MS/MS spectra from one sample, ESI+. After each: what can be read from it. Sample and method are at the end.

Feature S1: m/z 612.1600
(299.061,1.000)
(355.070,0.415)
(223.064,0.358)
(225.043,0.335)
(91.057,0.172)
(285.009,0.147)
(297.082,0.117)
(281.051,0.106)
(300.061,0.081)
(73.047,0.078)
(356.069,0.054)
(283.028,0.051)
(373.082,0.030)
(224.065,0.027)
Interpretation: Unknown. RT = 9.5 min

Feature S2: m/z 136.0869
(136.087,1.000) (C7H10N3+ (precursor))
(109.076,0.476) (C6H9N2+)
(95.061,0.166) (C5H7N2+)
(96.069,0.096)
(70.942,0.065)
(111.968,0.064)
(94.900,0.062)
(107.086,0.059)
(94.065,0.055) (C6H8N+)
(91.054,0.054)
(93.070,0.053)
(119.060,0.046) (C7H7N2+)
(121.089,0.042)
(75.984,0.035)
Interpretation: Composition C7H10N3+; not identified further. RT = 8.5 min

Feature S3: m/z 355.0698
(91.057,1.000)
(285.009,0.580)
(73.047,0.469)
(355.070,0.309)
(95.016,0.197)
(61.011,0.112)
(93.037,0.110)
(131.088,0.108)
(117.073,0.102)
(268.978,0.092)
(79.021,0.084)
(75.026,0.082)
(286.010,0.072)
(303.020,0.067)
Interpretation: Unassigned. RT = 8.8 min

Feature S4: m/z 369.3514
(369.351,1.000) (C27H45+ (precursor))
(95.086,0.324) (C7H11+)
(109.101,0.283) (C8H13+)
(81.070,0.268) (C6H9+)
(135.117,0.193) (C10H15+)
(147.117,0.121) (C11H15+)
(189.163,0.117) (C14H21+)
(149.133,0.114) (C11H17+)
(175.148,0.111) (C13H19+)
(107.085,0.104) (C8H11+)
(163.147,0.095) (C12H19+)
(121.101,0.093) (C9H13+)
(97.101,0.085) (C7H13+)
(161.132,0.084) (C12H17+)
Interpretation: Composition C27H45+; not identified further. RT = 8.2 min

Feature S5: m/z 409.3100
(151.075,1.000) (C9H11O2+)
(409.308,0.409) (C28H41O2+ (precursor))
(191.106,0.380) (C12H15O2+)
(81.070,0.274) (C6H9+)
(203.107,0.269) (C13H15O2+)
(95.086,0.235) (C7H11+)
(165.091,0.193) (C10H13O2+)
(109.101,0.170) (C8H13+)
(189.091,0.146) (C12H13O2+)
(203.180,0.091) (C15H23+)
(93.070,0.083) (C7H9+)
(149.132,0.073) (C11H17+)
(123.117,0.070) (C9H15+)
(107.085,0.069) (C8H11+)
Interpretation: Composition C28H41O2+; not identified further. RT = 9.1 min.
Ranked candidates for C28H42O3 [M+H-H2O]+: 13'-Hydroxy-gamma-tocotrienol, CC(=CCCC(C)=CCCC(C)=CCCC1(C)CCc2cc(O)c(C)c(C)c2O1)CO 0.13 | not listed 0.87

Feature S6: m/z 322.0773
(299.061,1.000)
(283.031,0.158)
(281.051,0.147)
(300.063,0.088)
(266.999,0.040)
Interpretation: Unassigned. RT = 9.6 min

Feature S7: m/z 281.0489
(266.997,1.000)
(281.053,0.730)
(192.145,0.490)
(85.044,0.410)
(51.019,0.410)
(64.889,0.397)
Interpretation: No annotation. RT = 10.0 min

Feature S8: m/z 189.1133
(189.114,1.000) (C10H13N4+ (precursor))
(148.087,0.249) (C8H10N3+)
(149.023,0.201)
(172.087,0.092) (C10H10N3+)
(107.060,0.063) (C6H7N2+)
(107.035,0.042) (C4H3N4+)
Interpretation: Composition C10H13N4+; not identified further. RT = 8.8 min

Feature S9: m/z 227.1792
(227.180,1.000) (C17H23+ (precursor))
(171.117,0.227) (C13H15+)
(90.977,0.199)
(185.132,0.171) (C14H17+)
(143.085,0.162) (C11H11+)
(157.101,0.122) (C12H13+)
(163.940,0.025)
(199.149,0.022) (C15H19+)
(72.948,0.020)
(57.070,0.019) (C4H9+)
(83.085,0.019) (C6H11+)
(95.001,0.018)
Interpretation: Composition C17H23+; not identified further. RT = 8.1 min

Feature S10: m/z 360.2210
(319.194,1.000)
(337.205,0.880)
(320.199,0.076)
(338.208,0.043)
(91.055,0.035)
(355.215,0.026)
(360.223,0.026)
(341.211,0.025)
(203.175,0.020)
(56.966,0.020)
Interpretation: No annotation. RT = 7.9 min

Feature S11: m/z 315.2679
(315.268,1.000) (C22H35O+ (precursor))
(297.257,0.694) (C22H33+)
(243.211,0.527) (C18H27+)
(203.179,0.501) (C15H23+)
(187.148,0.464) (C14H19+)
(107.086,0.268) (C8H11+)
(95.085,0.247) (C7H11+)
(109.101,0.247) (C8H13+)
(121.101,0.190) (C9H13+)
(173.132,0.190) (C13H17+)
(161.132,0.177) (C12H17+)
(201.163,0.147) (C15H21+)
(147.117,0.134) (C11H15+)
(81.070,0.132) (C6H9+)
Interpretation: Composition C22H35O+; not identified further. RT = 8.0 min

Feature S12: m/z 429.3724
(165.091,1.000) (C10H13O2+)
(429.371,0.216) (C29H49O2+ (precursor))
(163.112,0.149) (C11H15O+)
(191.107,0.146) (C12H15O2+)
(149.096,0.135) (C10H13O+)
(177.091,0.133) (C11H13O2+)
(57.070,0.122) (C4H9+)
(71.086,0.119) (C5H11+)
(205.122,0.108) (C13H17O2+)
(359.028,0.092)
(91.057,0.091)
(85.101,0.086) (C6H13+)
(95.085,0.082) (C7H11+)
(219.138,0.074) (C14H19O2+)
Interpretation: Composition C29H49O2+; not identified further. RT = 9.7 min.
Ranked candidates for C29H48O2 [M+H]+: Cc1c(C)c2c(c(C)c1O)CCC(C)(C=CCC(C)CCCC(C)CCCC(C)C)O2 0.26 | not listed 0.74

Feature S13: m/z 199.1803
(74.097,1.000) (C4H12N+)
(117.959,0.732)
(199.180,0.414) (C11H23N2O+ (precursor))
(100.075,0.292) (C5H10NO+)
(91.054,0.270) (C7H7+)
(158.154,0.252) (C9H20NO+)
(135.970,0.195)
(83.086,0.065) (C6H11+)
(116.961,0.064)
(117.901,0.062)
(99.894,0.056)
(69.927,0.053)
(110.914,0.047)
Interpretation: Likely formula C11H22N2O ([M+H]+, ion C11H23N2O+). RT = 8.5 min.
Ranked candidates for C11H22N2O [M+H]+: 3-cyclohexyl-1,1-diethylurea, CCN(CC)C(=O)NC1CCCCC1 0.38 | not listed 0.62

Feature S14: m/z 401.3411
(97.065,1.000) (C6H9O+)
(109.065,0.789) (C7H9O+)
(401.341,0.420) (C27H45O2+ (precursor))
(95.086,0.150) (C7H11+)
(383.331,0.141) (C27H43O+)
(69.070,0.129) (C5H9+)
(81.070,0.070) (C6H9+)
(299.236,0.066) (C21H31O+)
(109.102,0.055) (C8H13+)
(107.086,0.055) (C8H11+)
(149.132,0.052) (C11H17+)
(135.117,0.048) (C10H15+)
(311.292,0.047)
(281.224,0.042)
Interpretation: Composition C27H45O2+; not identified further. RT = 8.0 min

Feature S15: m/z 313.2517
(313.252,1.000) (C22H33O+ (precursor))
(295.241,0.567) (C22H31+)
(161.133,0.336) (C12H17+)
(255.211,0.241) (C19H27+)
(139.112,0.219) (C9H15O+)
(109.101,0.213) (C8H13+)
(95.086,0.207) (C7H11+)
(159.117,0.190) (C12H15+)
(199.148,0.180) (C15H19+)
(107.085,0.166) (C8H11+)
(175.148,0.163) (C13H19+)
(83.085,0.161) (C6H11+)
(81.070,0.161) (C6H9+)
(165.127,0.149) (C11H17O+)
Interpretation: Composition C22H33O+; not identified further. RT = 8.1 min.
Ranked candidates: CC(C=O)C1CCC2C3=CC=C4CCCCC4(C)C3CCC21C as [M+H]+ 0.11 | CC(C=O)C1CCC2C3CC=C4CC(O)CCC4(C)C3CCC12C as [M+H-H2O]+ 0.08 | CC(=O)C1CCC2C3=CC=C4CC(C)CCC4(C)C3CCC12C as [M+H]+ 0.04 | CC(=O)C1C(C)CC2C3CCC4CC=CCC4(C)C3=CCC21C as [M+H]+ 0.04 | not listed 0.73

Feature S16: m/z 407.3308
(407.331,1.000) (C29H43O+ (precursor))
(201.164,0.445) (C15H21+)
(159.117,0.214) (C12H15+)
(187.148,0.212) (C14H19+)
(215.180,0.191) (C16H23+)
(203.180,0.165) (C15H23+)
(177.164,0.158) (C13H21+)
(121.101,0.147) (C9H13+)
(360.323,0.146)
(149.133,0.141) (C11H17+)
(95.086,0.128) (C7H11+)
(109.101,0.125) (C8H13+)
(107.086,0.121) (C8H11+)
(145.101,0.120) (C11H13+)
Interpretation: Composition C29H43O+; not identified further. RT = 8.4 min

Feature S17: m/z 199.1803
(74.097,1.000) (C4H12N+)
(117.959,0.356)
(100.075,0.332) (C5H10NO+)
(199.181,0.274) (C11H23N2O+ (precursor))
(91.054,0.268) (C7H7+)
(158.153,0.177) (C9H20NO+)
(135.970,0.072)
(135.888,0.053)
(76.933,0.051)
(115.964,0.049)
(90.977,0.044)
(99.929,0.043)
(93.897,0.042)
(65.032,0.042)
Interpretation: Likely formula C11H22N2O ([M+H]+, ion C11H23N2O+). RT = 9.0 min.
Ranked candidates for C11H22N2O [M+H]+: 3-cyclohexyl-1,1-diethylurea, CCN(CC)C(=O)NC1CCCCC1 0.38 | not listed 0.62

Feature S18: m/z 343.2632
(343.263,1.000) (C23H35O2+ (precursor))
(95.086,0.217) (C7H11+)
(133.101,0.207) (C10H13+)
(131.085,0.205) (C10H11+)
(145.101,0.203) (C11H13+)
(121.101,0.200) (C9H13+)
(81.070,0.193) (C6H9+)
(93.070,0.193) (C7H9+)
(311.237,0.178) (C22H31O+)
(161.132,0.164) (C12H17+)
(159.117,0.163) (C12H15+)
(269.226,0.150) (C20H29+)
(119.086,0.137) (C9H11+)
(293.226,0.135) (C22H29+)
Interpretation: Composition C23H35O2+; not identified further. RT = 8.6 min

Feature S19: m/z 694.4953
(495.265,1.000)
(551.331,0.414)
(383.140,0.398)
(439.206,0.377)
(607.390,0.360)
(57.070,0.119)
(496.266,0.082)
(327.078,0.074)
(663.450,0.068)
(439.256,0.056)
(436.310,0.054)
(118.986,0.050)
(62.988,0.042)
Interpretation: Not annotated. RT = 10.6 min

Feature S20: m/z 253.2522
(71.086,1.000) (C5H11+)
(57.070,0.902) (C4H9+)
(81.070,0.699) (C6H9+)
(141.127,0.690) (C9H17O+)
(123.117,0.401) (C9H15+)
(95.085,0.356) (C7H11+)
(67.055,0.326) (C5H7+)
(109.101,0.307) (C8H13+)
(253.252,0.259) (C17H33O+ (precursor))
(97.101,0.169) (C7H13+)
(69.070,0.168) (C5H9+)
(83.086,0.154) (C6H11+)
(55.055,0.117) (C4H7+)
(73.065,0.097) (C4H9O+)
Interpretation: Composition C17H33O+; not identified further. RT = 8.2 min

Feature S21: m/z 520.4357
(177.055,1.000) (C10H9O3+)
(149.060,0.215) (C9H9O2+)
(57.070,0.180) (C4H9+)
(233.117,0.092) (C14H17O3+)
(195.065,0.051) (C10H11O4+)
(71.086,0.049) (C5H11+)
(107.049,0.043) (C7H7O+)
(178.059,0.034)
(135.044,0.034)
(213.075,0.032)
(205.123,0.029)
(209.170,0.025)
(141.112,0.023)
(236.257,0.022)
Interpretation: Likely formula C32H54O4 ([M+NH4]+, ion C32H58NO4+). RT = 10.1 min

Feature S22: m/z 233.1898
(233.190,1.000) (C16H25O+ (precursor))
(215.180,0.874) (C16H23+)
(175.148,0.490) (C13H19+)
(159.117,0.427) (C12H15+)
(133.101,0.350) (C10H13+)
(121.101,0.265) (C9H13+)
(189.164,0.264) (C14H21+)
(161.133,0.236) (C12H17+)
(119.086,0.236) (C9H11+)
(149.132,0.218) (C11H17+)
(109.101,0.217) (C8H13+)
(173.133,0.212) (C13H17+)
(95.086,0.194) (C7H11+)
(205.159,0.194) (C14H21O+)
Interpretation: Composition C16H25O+; not identified further. RT = 8.0 min

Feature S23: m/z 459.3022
(347.177,1.000) (C20H28O3P+)
(235.052,0.640) (C12H12O3P+)
(291.114,0.631) (C16H20O3P+)
(57.070,0.186) (C4H9+)
(403.239,0.114) (C24H36O3P+)
(348.183,0.067)
(292.118,0.055)
(235.075,0.021)
Interpretation: Likely formula C28H43O3P ([M+H]+, ion C28H44O3P+). RT = 9.1 min.
Ranked candidates for C28H43O3P [M+H]+: bis(2,4-ditert-butylphenyl) hydrogen phosphite, CC(C)(C)c1ccc(OP(O)Oc2ccc(C(C)(C)C)cc2C(C)(C)C)c(C(C)(C)C)c1 0.49 | bis(3,5-ditert-butylphenyl) hydrogen phosphite, CC(C)(C)c1cc(OP(O)Oc2cc(C(C)(C)C)cc(C(C)(C)C)c2)cc(C(C)(C)C)c1 0.03 | bis(3,4-ditert-butylphenyl) hydrogen phosphite, CC(C)(C)c1ccc(OP(O)Oc2ccc(C(C)(C)C)c(C(C)(C)C)c2)cc1C(C)(C)C 0.03 | not listed 0.45

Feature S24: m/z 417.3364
(273.221,1.000) (C19H29O+)
(255.211,0.789) (C19H27+)
(335.167,0.240)
(161.133,0.220) (C12H17+)
(69.070,0.206) (C5H9+)
(417.336,0.182) (C27H45O3+ (precursor))
(159.117,0.067) (C12H15+)
(274.225,0.057)
(107.085,0.057) (C8H11+)
(104.015,0.044)
(93.971,0.044)
(193.198,0.044)
(192.144,0.043)
Interpretation: Tigogenin, CC1CCC2(OC1)OC1CC3C4CCC5CC(O)CCC5(C)C4CCC3(C)C1C2C or a close isomer (C27H44O3, [M+H]+). Class: Prenol lipids. RT = 7.9 min.
Ranked candidates for C27H44O3 [M+H]+: Tigogenin, CC1CCC2(OC1)OC1CC3C4CCC5CC(O)CCC5(C)C4CCC3(C)C1C2C 0.47 | CC1CCC2(OC1)OC1CC3C4CCC5CCC(O)CC5(C)C4CCC3(C)C1C2C 0.04 | not listed 0.49

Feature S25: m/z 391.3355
(391.336,1.000) (C29H43+ (precursor))
(201.164,0.648) (C15H21+)
(199.148,0.396) (C15H19+)
(95.086,0.239) (C7H11+)
(177.164,0.224) (C13H21+)
(109.101,0.192) (C8H13+)
(145.101,0.192) (C11H13+)
(215.180,0.172) (C16H23+)
(157.101,0.153) (C12H13+)
(159.117,0.152) (C12H15+)
(227.180,0.149) (C17H23+)
(121.101,0.146) (C9H13+)
(81.070,0.137) (C6H9+)
(173.132,0.126) (C13H17+)
Interpretation: Composition C29H43+; not identified further. Another ion of the same compound would help confirm this. RT = 8.1 min

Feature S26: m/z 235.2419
(95.086,1.000) (C7H11+)
(109.101,0.859) (C8H13+)
(67.055,0.848) (C5H7+)
(81.070,0.836) (C6H9+)
(123.117,0.399) (C9H15+)
(235.243,0.272) (C17H31+ (precursor))
(83.086,0.089) (C6H11+)
(69.070,0.089) (C5H9+)
(57.070,0.076) (C4H9+)
(137.132,0.050) (C10H17+)
(181.212,0.040)
Interpretation: Composition C17H31+; not identified further. RT = 8.1 min.
Ranked candidates: heptadeca-8,10-dien-7-ol, CCCCCCC=CC=CC(O)CCCCCC as [M+H-H2O]+ 0.07 | heptadeca-9,11-dien-8-ol, CCCCCC=CC=CC(O)CCCCCCC as [M+H-H2O]+ 0.07 | heptadeca-7,9-dien-6-ol, CCCCCCCC=CC=CC(O)CCCCC as [M+H-H2O]+ 0.07 | 3Z,6Z,9Z-Heptadecatriene, CCC=CCC=CCC=CCCCCCCC as [M+H]+ 0.07 | not listed 0.72

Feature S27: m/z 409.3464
(409.346,1.000) (C29H45O+ (precursor))
(201.164,0.591) (C15H21+)
(95.085,0.423) (C7H11+)
(215.180,0.348) (C16H23+)
(109.101,0.301) (C8H13+)
(187.148,0.299) (C14H19+)
(203.180,0.297) (C15H23+)
(121.101,0.296) (C9H13+)
(107.086,0.258) (C8H11+)
(177.164,0.254) (C13H21+)
(161.132,0.240) (C12H17+)
(189.164,0.239) (C14H21+)
(159.117,0.216) (C12H15+)
(133.101,0.211) (C10H13+)
Interpretation: Composition C29H45O+; not identified further. RT = 8.1 min

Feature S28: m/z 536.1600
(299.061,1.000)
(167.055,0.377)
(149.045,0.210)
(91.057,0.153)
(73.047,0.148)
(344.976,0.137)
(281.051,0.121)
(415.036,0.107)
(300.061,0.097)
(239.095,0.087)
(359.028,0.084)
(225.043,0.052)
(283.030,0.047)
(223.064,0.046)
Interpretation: Unassigned. RT = 10.0 min

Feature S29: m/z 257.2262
(257.226,1.000) (C19H29+ (precursor))
(147.117,0.300) (C11H15+)
(111.117,0.290) (C8H15+)
(140.068,0.257)
(121.102,0.235) (C9H13+)
(69.071,0.180) (C5H9+)
(201.164,0.089) (C15H21+)
(95.086,0.087) (C7H11+)
(187.149,0.082) (C14H19+)
(133.102,0.082) (C10H13+)
(135.117,0.068) (C10H15+)
(107.086,0.066) (C8H11+)
(119.086,0.060) (C9H11+)
(161.133,0.059) (C12H17+)
Interpretation: Composition C19H29+; not identified further. RT = 8.0 min

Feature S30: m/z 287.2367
(287.236,1.000) (C20H31O+ (precursor))
(269.226,0.361) (C20H29+)
(105.070,0.312) (C8H9+)
(131.086,0.243) (C10H11+)
(171.117,0.177) (C13H15+)
(157.101,0.159) (C12H13+)
(161.096,0.109) (C11H13O+)
(117.070,0.084) (C9H9+)
(129.071,0.078) (C10H9+)
(213.164,0.070) (C16H21+)
(71.086,0.069) (C5H11+)
(85.101,0.067) (C6H13+)
(175.111,0.067) (C12H15O+)
(235.897,0.061)
Interpretation: Composition C20H31O+; not identified further. RT = 8.8 min

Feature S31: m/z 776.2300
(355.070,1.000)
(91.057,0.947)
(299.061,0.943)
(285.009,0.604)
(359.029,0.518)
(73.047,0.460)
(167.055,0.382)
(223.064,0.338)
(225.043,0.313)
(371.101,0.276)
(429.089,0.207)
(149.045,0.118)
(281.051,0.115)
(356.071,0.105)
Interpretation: No annotation. RT = 9.6 min

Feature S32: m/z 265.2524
(265.252,1.000) (C18H33O+ (precursor))
(95.086,0.465) (C7H11+)
(83.086,0.438) (C6H11+)
(81.070,0.438) (C6H9+)
(69.070,0.425) (C5H9+)
(97.101,0.371) (C7H13+)
(121.102,0.328) (C9H13+)
(109.101,0.318) (C8H13+)
(135.117,0.272) (C10H15+)
(247.242,0.271) (C18H31+)
(67.055,0.247) (C5H7+)
(111.117,0.235) (C8H15+)
(57.070,0.193) (C4H9+)
(123.117,0.114) (C9H15+)
Interpretation: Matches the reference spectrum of FA 18:1: C18H34O2, ion [M+H-H2O]+. RT = 8.4 min

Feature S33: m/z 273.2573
(273.257,1.000) (C20H33+ (precursor))
(149.132,0.405) (C11H17+)
(95.086,0.327) (C7H11+)
(81.070,0.296) (C6H9+)
(109.101,0.292) (C8H13+)
(135.117,0.269) (C10H15+)
(121.101,0.244) (C9H13+)
(123.117,0.233) (C9H15+)
(217.195,0.232) (C16H25+)
(107.085,0.230) (C8H11+)
(203.180,0.183) (C15H23+)
(147.117,0.166) (C11H15+)
(177.164,0.166) (C13H21+)
(161.133,0.159) (C12H17+)
Interpretation: Composition C20H33+; not identified further. RT = 8.1 min

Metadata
Organism: Mus musculus
Acquired on: Q Exactive
Preparation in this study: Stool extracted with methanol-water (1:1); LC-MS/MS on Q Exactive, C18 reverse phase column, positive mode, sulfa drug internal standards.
Sample metadata: material: stool; method: C18 reverse phase, positive mode, Q Exactive; sleep: sleep deprivation; latitude and longitude as deposited: 42.06 N, 87.67 W; time: pre sleep deprivation; strain: C57BL/6N; extract: methanol-water (1:1); treatment: BBS (control)
Project: ONR Primary - Stool
Keywords: sleep, GNPS, ONR, Stool, Metabolomics
MassIVE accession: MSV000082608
